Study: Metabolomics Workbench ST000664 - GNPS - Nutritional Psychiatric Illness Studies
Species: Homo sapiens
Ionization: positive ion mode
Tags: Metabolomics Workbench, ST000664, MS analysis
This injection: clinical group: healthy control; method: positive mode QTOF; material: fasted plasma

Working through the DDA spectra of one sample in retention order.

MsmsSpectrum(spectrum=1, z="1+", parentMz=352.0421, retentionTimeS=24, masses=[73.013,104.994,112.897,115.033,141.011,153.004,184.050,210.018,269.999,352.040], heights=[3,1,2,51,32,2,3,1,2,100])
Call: Main product ions: 141.011 C5H5N2OS+, 115.033 C4H7N2S+. Neutral formula C14H13N3O4S2 ([M+H]+); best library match Meloxicam, SMILES Cc1cnc(NC(=O)C2=C(O)c3ccccc3S(=O)(=O)N2C)s1. Alternative with the same formula: Cc1cnc(NC(=O)C2C(=O)c3ccccc3S(=O)(=O)N2C)s1.

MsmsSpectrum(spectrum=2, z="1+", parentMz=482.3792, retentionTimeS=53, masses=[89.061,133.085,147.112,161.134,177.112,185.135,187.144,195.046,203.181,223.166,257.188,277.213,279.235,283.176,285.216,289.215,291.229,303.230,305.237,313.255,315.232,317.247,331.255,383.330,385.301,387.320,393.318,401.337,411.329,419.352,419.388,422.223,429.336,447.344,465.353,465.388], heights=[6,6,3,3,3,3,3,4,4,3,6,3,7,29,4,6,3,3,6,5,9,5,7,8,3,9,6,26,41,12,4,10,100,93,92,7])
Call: Fragments: 447.344 C28H47O4+, 429.336 C28H45O3+, 419.352 C27H47O3+, 411.329 C28H43O2+, 393.318 C28H41O+, 383.330 C27H43O+. Ion formula C28H52NO5+; adduct and structure open. (p = 0.93)

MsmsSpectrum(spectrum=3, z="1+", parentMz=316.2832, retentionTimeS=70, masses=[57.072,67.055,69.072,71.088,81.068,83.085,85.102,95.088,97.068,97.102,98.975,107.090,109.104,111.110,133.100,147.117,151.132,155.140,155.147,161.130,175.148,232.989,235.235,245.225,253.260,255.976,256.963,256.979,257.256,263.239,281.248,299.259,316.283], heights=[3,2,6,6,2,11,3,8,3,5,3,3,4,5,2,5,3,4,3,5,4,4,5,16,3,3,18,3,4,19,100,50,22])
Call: C18H38NO3+; most likely C18H34O3 as [M+NH4]+. No structure assigned. Class: Fatty Acyls. (p = 0.94).
Candidates for C18H34O3 [M+NH4]+, with the chance of each: 10-Oxooctadecanoic acid, CCCCCCCCC(=O)CCCCCCCCC(=O)O: 19%; FA 18:1+1O, CCCCCCCCC1OC1CCCCCCCC(=O)O: 13%; 9-Oxooctadecanoic acid, CCCCCCCCCC(=O)CCCCCCCC(=O)O: 10%; 8-oxo-octadecanoic acid, CCCCCCCCCCC(=O)CCCCCCC(=O)O: 3%; 12-Oxooctadecanoic acid, CCCCCCC(=O)CCCCCCCCCCC(=O)O: 3%; other: 52%

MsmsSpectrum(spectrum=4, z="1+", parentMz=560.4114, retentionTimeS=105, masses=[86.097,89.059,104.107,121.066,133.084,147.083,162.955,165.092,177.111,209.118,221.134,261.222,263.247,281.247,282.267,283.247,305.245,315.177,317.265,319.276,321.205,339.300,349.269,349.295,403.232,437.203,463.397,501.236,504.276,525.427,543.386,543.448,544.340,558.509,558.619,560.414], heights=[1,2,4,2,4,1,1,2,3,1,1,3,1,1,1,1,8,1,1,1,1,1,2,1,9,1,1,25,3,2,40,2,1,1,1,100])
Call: Main product ions: 543.386 C30H55O8+, 403.232 C20H35O8+, 261.222 C18H29O+. C30H58NO8+; most likely C30H54O8 as [M+NH4]+. No structure assigned. (p = 0.93).
Candidates for C30H54O8 [M+NH4]+, with the chance of each: CCCCCCCCCCc1ccc(OCCOCCOCCOCCOCCOCCOCCO)cc1 (in silico): 11%; CCCCCCCC(C)(C)c1ccc(OCCOCCOCCOCCOCCOCCOCCO)cc1 (in silico): 4%; other: 85%

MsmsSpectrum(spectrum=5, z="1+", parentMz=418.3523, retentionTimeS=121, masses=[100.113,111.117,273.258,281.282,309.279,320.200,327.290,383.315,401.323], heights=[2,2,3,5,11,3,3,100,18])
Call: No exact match. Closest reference: MG 16:0 ([M+NH4]+ 348.3108), shifted by +70.0419 (+C4H6O). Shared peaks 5, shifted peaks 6. Ion C23H48NO5+, neutral C23H44O5. The link is tentative.

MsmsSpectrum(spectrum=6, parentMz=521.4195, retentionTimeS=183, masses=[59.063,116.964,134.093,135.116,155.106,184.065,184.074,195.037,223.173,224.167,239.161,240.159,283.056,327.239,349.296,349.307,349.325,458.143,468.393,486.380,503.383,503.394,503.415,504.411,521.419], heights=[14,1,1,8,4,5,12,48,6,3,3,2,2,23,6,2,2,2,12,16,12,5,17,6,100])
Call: Unknown.

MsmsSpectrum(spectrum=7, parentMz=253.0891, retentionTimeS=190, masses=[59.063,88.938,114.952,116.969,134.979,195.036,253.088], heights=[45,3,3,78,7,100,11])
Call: No annotation.

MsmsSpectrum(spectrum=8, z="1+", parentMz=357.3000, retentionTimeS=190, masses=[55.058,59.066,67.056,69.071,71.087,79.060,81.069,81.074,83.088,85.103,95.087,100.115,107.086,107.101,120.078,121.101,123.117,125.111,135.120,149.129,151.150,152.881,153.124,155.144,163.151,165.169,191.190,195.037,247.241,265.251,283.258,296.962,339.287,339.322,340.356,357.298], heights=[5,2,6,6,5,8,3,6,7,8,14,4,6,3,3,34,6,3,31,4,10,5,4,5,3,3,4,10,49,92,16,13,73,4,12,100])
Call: Peaks explained: 339.287 C21H39O3+, 265.251 C18H33O+, 247.241 C18H31+. Lipid MG 18:1 (C21H40O4, [M+H]+); chains and positions are not fixed. (p = 0.94)
